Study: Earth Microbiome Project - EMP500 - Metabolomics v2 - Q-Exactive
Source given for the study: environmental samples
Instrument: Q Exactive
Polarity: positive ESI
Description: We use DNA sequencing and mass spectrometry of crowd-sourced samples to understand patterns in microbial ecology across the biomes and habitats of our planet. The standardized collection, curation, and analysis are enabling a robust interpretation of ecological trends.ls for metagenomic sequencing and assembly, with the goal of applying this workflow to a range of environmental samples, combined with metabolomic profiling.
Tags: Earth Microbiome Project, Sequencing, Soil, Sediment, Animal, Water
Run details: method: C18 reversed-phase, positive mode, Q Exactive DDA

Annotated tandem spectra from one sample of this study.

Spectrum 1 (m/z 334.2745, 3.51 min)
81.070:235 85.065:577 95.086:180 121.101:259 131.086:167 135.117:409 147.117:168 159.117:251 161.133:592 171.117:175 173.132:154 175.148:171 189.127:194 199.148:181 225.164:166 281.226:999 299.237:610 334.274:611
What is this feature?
Ion formula C21H36NO2+; adduct and structure open. Class: Steroids and steroid derivatives.
Annotated peaks: 334.274: precursor; 299.237: C21H31O+ (H2O + NH3 lost); 281.226: C21H29+ (2 H2O + NH3 lost); 189.127: C13H17O+ (C8H19NO lost); 175.148: C13H19+ (C8H17NO2 lost); 173.132: C13H17+ (C8H19NO2 lost); 171.117: C13H15+ (C8H21NO2 lost); 161.133: C12H17+ (C9H19NO2 lost); 159.117: C12H15+ (C9H21NO2 lost); 131.086: C10H11+; 95.086: C7H11+; 85.065: C5H9O+; 81.070: C6H9+

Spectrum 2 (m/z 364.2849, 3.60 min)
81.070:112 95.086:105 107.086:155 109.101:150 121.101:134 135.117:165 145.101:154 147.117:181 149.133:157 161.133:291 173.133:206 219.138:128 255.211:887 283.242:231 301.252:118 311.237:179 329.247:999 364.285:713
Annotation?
Ion formula C22H38NO3+; adduct and structure open. Class: Steroids and steroid derivatives.
Annotated peaks: 364.285: precursor; 329.247: C22H33O2+ (H2O + NH3 lost); 311.237: C22H31O+ (2 H2O + NH3 lost); 301.252: C21H33O+ (CH5NO2 lost); 283.242: C21H31+ (CH7NO3 lost); 255.211: C19H27+ (C3H11NO3 lost); 219.138: C14H19O2+ (C8H19NO lost); 173.133: C13H17+ (C9H21NO3 lost); 161.133: C12H17+; 149.133: C11H17+; 109.101: C8H13+; 107.086: C8H11+; 95.086: C7H11+; 81.070: C6H9+

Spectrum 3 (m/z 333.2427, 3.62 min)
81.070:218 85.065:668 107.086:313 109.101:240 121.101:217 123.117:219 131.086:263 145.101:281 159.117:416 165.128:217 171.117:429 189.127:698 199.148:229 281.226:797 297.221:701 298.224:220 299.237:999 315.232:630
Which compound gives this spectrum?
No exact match. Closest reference: 5beta-Bufol, CC(CCCC(C)(O)CO)C1CCC2C3C(O)CC4CC(O)CCC4(C)C3CC(O)C12C ([M+H-2H2O]+ 417.3363), shifted by -84.0939 (-C6H12). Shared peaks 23, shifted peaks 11. Ion formula C21H33O3+. The formula is firmer than the structure.
Annotated peaks: 315.232: C21H31O2+ (H2O lost); 297.221: C21H29O+ (2 H2O lost); 199.148: C15H19+ (C6H14O3 lost); 189.127: C13H17O+ (C8H16O2 lost); 171.117: C13H15+ (C8H18O3 lost); 159.117: C12H15+ (C9H18O3 lost); 131.086: C10H11+; 109.101: C8H13+; 107.086: C8H11+

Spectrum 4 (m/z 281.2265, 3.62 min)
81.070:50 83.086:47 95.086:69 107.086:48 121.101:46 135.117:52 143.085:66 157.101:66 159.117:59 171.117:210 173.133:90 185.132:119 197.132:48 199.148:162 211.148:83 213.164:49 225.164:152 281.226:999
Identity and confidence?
Ion formula C21H29+; adduct and structure open.
Annotated peaks: 281.226: precursor; 225.164: C17H21+ (C4H8 lost); 213.164: C16H21+ (C5H8 lost); 211.148: C16H19+ (C5H10 lost); 199.148: C15H19+ (C6H10 lost); 197.132: C15H17+ (C6H12 lost); 185.132: C14H17+ (C7H12 lost); 173.133: C13H17+ (C8H12 lost); 171.117: C13H15+ (C8H14 lost); 159.117: C12H15+ (C9H14 lost); 157.101: C12H13+ (C9H16 lost); 143.085: C11H11+ (C10H18 lost); 107.086: C8H11+ (C13H18 lost); 95.086: C7H11+ (C14H18 lost); 83.086: C6H11+ (C15H18 lost); 81.070: C6H9+

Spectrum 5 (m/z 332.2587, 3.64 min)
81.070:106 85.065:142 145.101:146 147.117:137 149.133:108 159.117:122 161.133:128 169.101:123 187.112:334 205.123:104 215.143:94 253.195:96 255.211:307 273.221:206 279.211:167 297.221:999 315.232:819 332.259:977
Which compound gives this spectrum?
Ion formula C21H34NO2+; adduct and structure open. Class: Steroids and steroid derivatives.
Annotated peaks: 332.259: precursor; 315.232: C21H31O2+ (NH3 lost); 297.221: C21H29O+ (H2O + NH3 lost); 279.211: C21H27+ (2 H2O + NH3 lost); 273.221: C19H29O+ (C2H5NO lost); 255.211: C19H27+ (C2H7NO2 lost); 253.195: C19H25+ (C2H9NO2 lost); 215.143: C15H19O+ (C6H15NO lost); 205.123: C13H17O2+ (C8H17N lost); 187.112: C13H15O+ (C8H19NO lost); 169.101: C13H13+ (C8H21NO2 lost); 161.133: C12H17+ (C9H17NO2 lost); 159.117: C12H15+ (C9H19NO2 lost); 149.133: C11H17+ (C10H17NO2 lost); 85.065: C5H9O+; 81.070: C6H9+

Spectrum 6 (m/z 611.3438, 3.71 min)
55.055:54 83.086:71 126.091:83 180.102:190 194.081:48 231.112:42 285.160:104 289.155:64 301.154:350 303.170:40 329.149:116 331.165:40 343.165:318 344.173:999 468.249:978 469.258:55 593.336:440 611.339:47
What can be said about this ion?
Ion C33H47N4O7+, likely [M+H]+ of C33H46N4O7; structure open. Class: Tetrapyrroles and derivatives.
Annotated peaks: 611.339: precursor; 468.249: C26H34N3O5+ (C7H13NO2 lost); 344.173: C19H24N2O4+•; 343.165: C19H23N2O4+; 331.165: C18H23N2O4+; 329.149: C18H21N2O4+; 301.154: C17H21N2O3+; 289.155: C16H21N2O3+; 285.160: C17H21N2O2+; 231.112: C13H15N2O2+; 194.081: C10H12NO3+; 180.102: C10H14NO2+; 126.091: C7H12NO+; 83.086: C6H11+; 55.055: C4H7+

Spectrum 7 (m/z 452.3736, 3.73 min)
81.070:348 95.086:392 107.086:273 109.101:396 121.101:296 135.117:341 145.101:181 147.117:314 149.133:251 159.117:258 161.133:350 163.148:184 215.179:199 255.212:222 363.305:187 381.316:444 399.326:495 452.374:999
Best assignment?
Ion C27H50NO4+, likely [M+NH4]+ of C27H46O4; structure open. Class: Steroids and steroid derivatives.
Annotated peaks: 452.374: precursor; 399.326: C27H43O2+ (2 H2O + NH3 lost); 381.316: C27H41O+ (H9NO3 lost); 363.305: C27H39+ (H11NO4 lost); 215.179: C16H23+; 163.148: C12H19+; 161.133: C12H17+; 159.117: C12H15+; 149.133: C11H17+; 109.101: C8H13+; 107.086: C8H11+; 95.086: C7H11+; 81.070: C6H9+

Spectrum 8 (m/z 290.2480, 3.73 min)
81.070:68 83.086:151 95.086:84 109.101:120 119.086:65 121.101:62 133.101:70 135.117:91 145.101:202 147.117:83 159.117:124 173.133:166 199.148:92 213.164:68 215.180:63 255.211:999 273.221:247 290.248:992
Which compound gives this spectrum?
Ion formula C19H32NO+; adduct and structure open. Class: Steroids and steroid derivatives.
Annotated peaks: 290.248: precursor; 273.221: C19H29O+ (NH3 lost); 255.211: C19H27+ (H2O + NH3 lost); 215.180: C16H23+ (C3H9NO lost); 213.164: C16H21+ (C3H11NO lost); 173.133: C13H17+ (C6H15NO lost); 159.117: C12H15+ (C7H17NO lost); 119.086: C9H11+ (C10H21NO lost); 109.101: C8H13+ (C11H19NO lost); 95.086: C7H11+ (C12H21NO lost); 83.086: C6H11+; 81.070: C6H9+

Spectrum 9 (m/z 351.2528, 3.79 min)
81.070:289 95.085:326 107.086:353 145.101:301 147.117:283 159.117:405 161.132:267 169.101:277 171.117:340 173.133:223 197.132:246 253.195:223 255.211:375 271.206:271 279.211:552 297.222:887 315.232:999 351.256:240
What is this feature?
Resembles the [M+H-H2O]+ spectrum of aphidicolin (CC1(CO)C(O)CCC2(C)C1CCC1CC3CC12CCC3(O)CO, m/z 321.2424); the precursor differs by +CH2O. (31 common, 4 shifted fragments) That gives C21H35O4+. The formula is firmer than the structure.
Annotated peaks: 351.256: precursor; 315.232: C21H31O2+ (2 H2O lost); 297.222: C21H29O+ (3 H2O lost); 255.211: C19H27+ (C2H8O4 lost); 173.133: C13H17+ (C8H18O4 lost); 171.117: C13H15+ (C8H20O4 lost); 161.132: C12H17+ (C9H18O4 lost); 159.117: C12H15+ (C9H20O4 lost); 107.086: C8H11+; 95.085: C7H11+; 81.070: C6H9+

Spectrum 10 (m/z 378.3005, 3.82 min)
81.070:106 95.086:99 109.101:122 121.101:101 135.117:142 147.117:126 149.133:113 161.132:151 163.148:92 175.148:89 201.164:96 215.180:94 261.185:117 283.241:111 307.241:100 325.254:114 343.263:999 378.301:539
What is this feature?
Ion formula C23H40NO3+; adduct and structure open. Class: Steroids and steroid derivatives.
Annotated peaks: 378.301: precursor; 343.263: C23H35O2+ (H2O + NH3 lost); 325.254: C23H33O+ (2 H2O + NH3 lost); 307.241: C23H31+ (H9NO3 lost); 283.241: C21H31+ (C2H9NO3 lost); 261.185: C17H25O2+ (C6H15NO lost); 215.180: C16H23+ (C7H17NO3 lost); 201.164: C15H21+ (C8H19NO3 lost); 175.148: C13H19+; 163.148: C12H19+; 161.132: C12H17+; 149.133: C11H17+; 109.101: C8H13+; 95.086: C7H11+; 81.070: C6H9+

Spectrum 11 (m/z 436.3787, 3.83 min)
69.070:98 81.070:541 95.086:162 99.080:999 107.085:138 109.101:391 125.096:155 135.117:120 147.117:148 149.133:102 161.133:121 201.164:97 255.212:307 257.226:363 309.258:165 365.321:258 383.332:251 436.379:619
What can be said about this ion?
Ion formula C27H50NO3+; adduct and structure open. Class: Steroids and steroid derivatives.
Annotated peaks: 436.379: precursor; 365.321: C27H41+ (H9NO3 lost); 201.164: C15H21+; 161.133: C12H17+; 149.133: C11H17+; 125.096: C8H13O+; 109.101: C8H13+; 107.085: C8H11+; 99.080: C6H11O+; 95.086: C7H11+; 81.070: C6H9+; 69.070: C5H9+

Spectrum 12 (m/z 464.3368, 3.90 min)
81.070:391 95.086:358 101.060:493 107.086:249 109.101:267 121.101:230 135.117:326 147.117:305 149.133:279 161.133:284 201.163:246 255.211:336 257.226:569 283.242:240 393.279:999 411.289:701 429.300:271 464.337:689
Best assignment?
Best ion formula, uncertain: C27H46NO5+.
Annotated peaks: 464.337: precursor; 429.300: C27H41O4+ (H2O + NH3 lost); 411.289: C27H39O3+ (2 H2O + NH3 lost); 393.279: C27H37O2+ (H9NO3 lost); 283.242: C21H31+ (C6H15NO5 lost); 257.226: C19H29+; 255.211: C19H27+; 201.163: C15H21+; 161.133: C12H17+; 149.133: C11H17+; 109.101: C8H13+; 107.086: C8H11+; 101.060: C5H9O2+; 95.086: C7H11+; 81.070: C6H9+
